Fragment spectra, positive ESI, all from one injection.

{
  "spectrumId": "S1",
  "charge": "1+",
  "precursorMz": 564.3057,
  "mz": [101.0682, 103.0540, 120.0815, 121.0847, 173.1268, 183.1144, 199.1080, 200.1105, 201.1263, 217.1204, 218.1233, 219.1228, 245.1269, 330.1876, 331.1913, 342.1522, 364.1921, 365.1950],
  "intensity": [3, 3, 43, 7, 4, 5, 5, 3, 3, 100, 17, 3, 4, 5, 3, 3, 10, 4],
  "label": ["", "", "C8H10N+", "", "", "C9H15N2O2+", "C9H15N2O3+", "", "", "C9H17N2O4+", "", "", "", "C11H28N3O8+", "", "", "", ""]
}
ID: Likely formula C27H41N5O8 ([M+H]+, ion C27H42N5O8+). Class: Polypeptides. (p = 0.97). tR 206 s.

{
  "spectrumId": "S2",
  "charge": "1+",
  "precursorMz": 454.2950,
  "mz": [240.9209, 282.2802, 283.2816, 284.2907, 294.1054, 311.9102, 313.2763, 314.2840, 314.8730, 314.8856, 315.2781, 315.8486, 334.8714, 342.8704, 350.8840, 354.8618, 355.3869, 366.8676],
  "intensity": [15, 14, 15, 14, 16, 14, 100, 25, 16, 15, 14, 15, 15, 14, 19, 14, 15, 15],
  "label": ["", "C18H36NO+", "", "", "", "", "C19H37O3+", "", "", "", "", "", "", "", "", "", "", ""]
}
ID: lysophosphatidylethanolamine; LPE 16:0; C21H44NO7P; [M+H]+. tR 374 s.

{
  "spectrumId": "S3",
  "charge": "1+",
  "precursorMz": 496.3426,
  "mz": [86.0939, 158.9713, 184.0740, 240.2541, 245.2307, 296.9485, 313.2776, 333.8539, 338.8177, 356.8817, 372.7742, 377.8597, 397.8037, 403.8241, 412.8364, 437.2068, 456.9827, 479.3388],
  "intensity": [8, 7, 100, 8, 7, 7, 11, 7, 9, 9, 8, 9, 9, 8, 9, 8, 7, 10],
  "label": ["", "", "C5H15NO4P+", "", "", "", "C22H35N+•", "", "", "", "", "", "", "", "", "", "", ""]
}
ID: Ion formula C24H51NO7P+; adduct and structure open. Class: Glycerophospholipids. (p = 0.96). tR 374 s.

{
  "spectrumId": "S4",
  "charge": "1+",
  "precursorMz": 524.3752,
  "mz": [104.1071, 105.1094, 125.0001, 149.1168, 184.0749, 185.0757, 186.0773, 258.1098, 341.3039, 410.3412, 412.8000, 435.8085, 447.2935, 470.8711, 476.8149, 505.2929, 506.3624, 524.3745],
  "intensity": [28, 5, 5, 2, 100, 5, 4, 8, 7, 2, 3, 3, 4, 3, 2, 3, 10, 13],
  "label": ["C5H14NO+", "", "C2H6O4P+", "", "C5H15NO4P+", "", "", "", "", "", "", "", "", "", "", "", "C26H53NO6P+ loss of H2O", "precursor"]
}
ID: [M+H]+ of LPC 18:0, C26H54NO7P (rule-based lipid annotation). tR 416 s.

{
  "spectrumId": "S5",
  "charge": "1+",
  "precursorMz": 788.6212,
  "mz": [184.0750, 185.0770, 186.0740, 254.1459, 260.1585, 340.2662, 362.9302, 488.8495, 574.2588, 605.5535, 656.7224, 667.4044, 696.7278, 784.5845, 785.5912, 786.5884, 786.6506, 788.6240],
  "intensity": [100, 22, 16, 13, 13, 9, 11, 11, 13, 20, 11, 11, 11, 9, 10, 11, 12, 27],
  "label": ["C5H15NO4P+", "", "", "", "", "C23H34NO+", "", "", "", "C39H73O4+", "", "", "", "", "", "", "", "precursor"]
}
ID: Lipid: PC 36:1 (C44H86NO8P, [M+H]+). tR 437 s.

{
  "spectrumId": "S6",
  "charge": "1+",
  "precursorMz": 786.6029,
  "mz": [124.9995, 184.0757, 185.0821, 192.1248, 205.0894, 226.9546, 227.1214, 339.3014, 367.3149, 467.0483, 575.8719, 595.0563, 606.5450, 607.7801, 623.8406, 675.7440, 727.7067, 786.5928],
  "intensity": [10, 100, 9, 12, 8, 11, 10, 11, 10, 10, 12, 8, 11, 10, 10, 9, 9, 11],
  "label": ["C2H6O4P+", "C12H10NO+", "C9H13O4+", "C8H18NO4+", "", "", "", "", "", "", "", "", "", "", "", "", "", ""]
}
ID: phosphatidylcholine; PC 36:2; C44H84NO8P; [M+H]+. Only the total of carbons and double bonds is known. tR 446 s.

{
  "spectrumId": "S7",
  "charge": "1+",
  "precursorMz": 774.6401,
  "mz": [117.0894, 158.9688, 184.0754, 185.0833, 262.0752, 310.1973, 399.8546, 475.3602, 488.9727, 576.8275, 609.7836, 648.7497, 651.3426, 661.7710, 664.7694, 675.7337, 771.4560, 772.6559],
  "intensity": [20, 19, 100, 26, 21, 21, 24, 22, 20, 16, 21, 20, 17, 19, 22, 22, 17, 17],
  "label": ["", "CH4O7P+", "", "", "", "", "", "", "", "", "", "", "", "", "", "", "", ""]
}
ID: Lipid: PC O-36:1 (C44H88NO7P, [M+H]+). Only the total of carbons and double bonds is known. tR 446 s.

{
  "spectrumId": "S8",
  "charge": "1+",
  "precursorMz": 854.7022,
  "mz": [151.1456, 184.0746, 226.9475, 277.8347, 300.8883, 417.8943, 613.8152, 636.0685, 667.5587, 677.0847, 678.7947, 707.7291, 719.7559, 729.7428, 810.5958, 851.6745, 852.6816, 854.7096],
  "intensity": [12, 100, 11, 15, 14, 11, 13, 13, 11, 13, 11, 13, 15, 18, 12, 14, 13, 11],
  "label": ["", "C5H15NO4P+", "", "", "", "", "", "", "", "", "", "C47H95O3+", "", "", "", "", "", "precursor"]
}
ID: ether phosphatidylcholine; PC O-42:3; C50H96NO7P; [M+H]+. Only the total of carbons and double bonds is known. tR 495 s.

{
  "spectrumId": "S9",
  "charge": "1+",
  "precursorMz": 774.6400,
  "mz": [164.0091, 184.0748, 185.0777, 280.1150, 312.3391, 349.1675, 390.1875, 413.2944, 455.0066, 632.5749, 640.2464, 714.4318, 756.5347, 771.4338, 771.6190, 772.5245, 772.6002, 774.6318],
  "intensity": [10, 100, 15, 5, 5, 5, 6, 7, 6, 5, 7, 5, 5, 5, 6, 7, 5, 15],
  "label": ["", "C5H15NO4P+", "", "", "", "", "", "", "", "C37H79NO4P+", "", "", "", "", "", "", "", "precursor"]
}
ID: ether phosphatidylcholine; PC O-36:1; C44H88NO7P; [M+H]+. Only the total of carbons and double bonds is known. tR 513 s.

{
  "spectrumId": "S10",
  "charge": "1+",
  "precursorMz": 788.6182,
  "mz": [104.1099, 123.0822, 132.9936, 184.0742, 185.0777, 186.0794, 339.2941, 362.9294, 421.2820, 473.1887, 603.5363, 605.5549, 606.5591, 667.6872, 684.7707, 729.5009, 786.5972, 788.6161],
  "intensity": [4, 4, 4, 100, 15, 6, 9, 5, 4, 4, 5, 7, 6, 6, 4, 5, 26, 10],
  "label": ["", "", "", "C5H15NO4P+", "", "", "", "", "", "", "C39H71O4+", "C39H73O4+", "C35H77NO4P+", "", "", "", "", "precursor"]
}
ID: Fragments are those of a phosphatidylcholine. Mass fits PC 36:1, C44H86NO8P, as [M+H]+. tR 528 s.

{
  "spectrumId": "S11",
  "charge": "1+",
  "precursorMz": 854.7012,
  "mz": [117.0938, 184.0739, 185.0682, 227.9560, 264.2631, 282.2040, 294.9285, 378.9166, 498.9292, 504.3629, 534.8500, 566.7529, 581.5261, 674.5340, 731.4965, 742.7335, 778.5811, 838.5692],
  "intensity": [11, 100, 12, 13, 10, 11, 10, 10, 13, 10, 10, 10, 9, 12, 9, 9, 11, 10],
  "label": ["", "C5H15NO4P+", "C8H11NO4+•", "", "", "", "", "", "", "", "", "", "", "", "", "", "", ""]
}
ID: [M+H]+ of PC O-42:3, C50H96NO7P (rule-based lipid annotation). Sum composition; the individual chains are not resolved. tR 530 s.

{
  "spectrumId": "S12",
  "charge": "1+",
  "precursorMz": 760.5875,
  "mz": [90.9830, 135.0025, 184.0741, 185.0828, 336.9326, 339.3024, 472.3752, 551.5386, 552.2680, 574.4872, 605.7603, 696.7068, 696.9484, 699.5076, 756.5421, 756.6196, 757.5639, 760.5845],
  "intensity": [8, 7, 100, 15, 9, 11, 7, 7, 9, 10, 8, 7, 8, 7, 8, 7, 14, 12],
  "label": ["", "", "C5H15NO4P+", "C9H13O4+", "", "", "", "", "", "", "", "", "", "", "", "", "", "precursor"]
}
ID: Fragments are those of a phosphatidylcholine. Mass fits PC 34:1, C42H82NO8P, as [M+H]+. Only the total of carbons and double bonds is known. tR 540 s.

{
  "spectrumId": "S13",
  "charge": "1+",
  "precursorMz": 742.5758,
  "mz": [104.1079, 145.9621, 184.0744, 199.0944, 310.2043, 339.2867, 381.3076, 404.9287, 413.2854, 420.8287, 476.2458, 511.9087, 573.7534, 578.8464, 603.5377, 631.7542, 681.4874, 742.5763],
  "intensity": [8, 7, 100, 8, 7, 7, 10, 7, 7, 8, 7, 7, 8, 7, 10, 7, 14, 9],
  "label": ["C5H14NO+", "", "C5H15NO4P+", "", "C17H28NO4+", "", "", "", "C23H42O4P+", "", "", "", "", "", "C39H71O4+", "", "", "precursor"]
}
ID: Level 3: PC O-34:3 | C42H80NO7P | [M+H]+. tR 540 s.

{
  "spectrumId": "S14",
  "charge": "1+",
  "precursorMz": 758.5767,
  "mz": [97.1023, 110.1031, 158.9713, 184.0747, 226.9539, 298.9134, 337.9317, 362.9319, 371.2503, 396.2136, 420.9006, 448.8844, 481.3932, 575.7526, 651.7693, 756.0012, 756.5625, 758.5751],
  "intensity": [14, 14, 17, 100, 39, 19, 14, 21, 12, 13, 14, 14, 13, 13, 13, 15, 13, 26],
  "label": ["C7H13+", "", "", "C5H15NO4P+", "", "", "", "", "", "", "", "", "C29H53O5+", "", "", "", "", "precursor"]
}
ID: Level 3: PC 34:2 | C42H80NO8P | [M+H]+. tR 600 s.

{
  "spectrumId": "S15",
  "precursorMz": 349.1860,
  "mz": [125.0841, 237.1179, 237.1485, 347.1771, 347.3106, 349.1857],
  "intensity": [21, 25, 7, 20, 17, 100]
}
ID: No confident match or formula. tR 617 s.

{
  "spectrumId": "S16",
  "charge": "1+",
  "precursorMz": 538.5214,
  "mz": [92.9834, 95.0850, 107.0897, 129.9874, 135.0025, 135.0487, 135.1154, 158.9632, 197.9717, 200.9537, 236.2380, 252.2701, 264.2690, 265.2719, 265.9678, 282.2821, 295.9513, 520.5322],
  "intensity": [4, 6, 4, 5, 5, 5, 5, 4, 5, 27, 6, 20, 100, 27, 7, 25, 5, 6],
  "label": ["", "", "", "", "", "", "", "", "", "", "C16H30N+", "C17H34N+", "C18H34N+", "", "", "C18H36NO+", "", ""]
}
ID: Level 3: Cer 18:1;O2/16:0 | C34H67NO3 | [M+H]+. tR 662 s.

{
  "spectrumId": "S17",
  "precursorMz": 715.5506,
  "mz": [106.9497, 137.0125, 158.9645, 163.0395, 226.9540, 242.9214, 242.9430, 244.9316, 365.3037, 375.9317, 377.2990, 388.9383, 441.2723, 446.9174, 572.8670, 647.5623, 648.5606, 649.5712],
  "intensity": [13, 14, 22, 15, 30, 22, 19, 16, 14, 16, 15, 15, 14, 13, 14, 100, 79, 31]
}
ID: No annotation. tR 712 s.

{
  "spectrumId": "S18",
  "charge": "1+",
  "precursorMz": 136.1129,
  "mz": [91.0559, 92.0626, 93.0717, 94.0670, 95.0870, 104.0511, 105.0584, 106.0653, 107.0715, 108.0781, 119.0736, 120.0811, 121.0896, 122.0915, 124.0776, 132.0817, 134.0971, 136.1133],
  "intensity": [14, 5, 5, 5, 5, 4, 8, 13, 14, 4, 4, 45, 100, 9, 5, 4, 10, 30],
  "label": ["", "", "", "", "C7H11+ loss of C2H3N", "", "", "C7H8N+ loss of C2H6", "", "", "", "C8H10N+ loss of CH4", "C8H11N+•", "", "", "", "", "precursor"]
}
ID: Ion formula C9H14N+; adduct and structure open. Class: Pyridines and derivatives. (p = 1.00). tR 740 s.

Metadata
Organism: Homo sapiens
Mass spectrometer: maXis
Preparation in this study: Mucus samples analysed by UPLC-MS/MS on a maXis QTOF instrument.
This injection: material: sinus mucus
Dataset: CF sinusitis samples
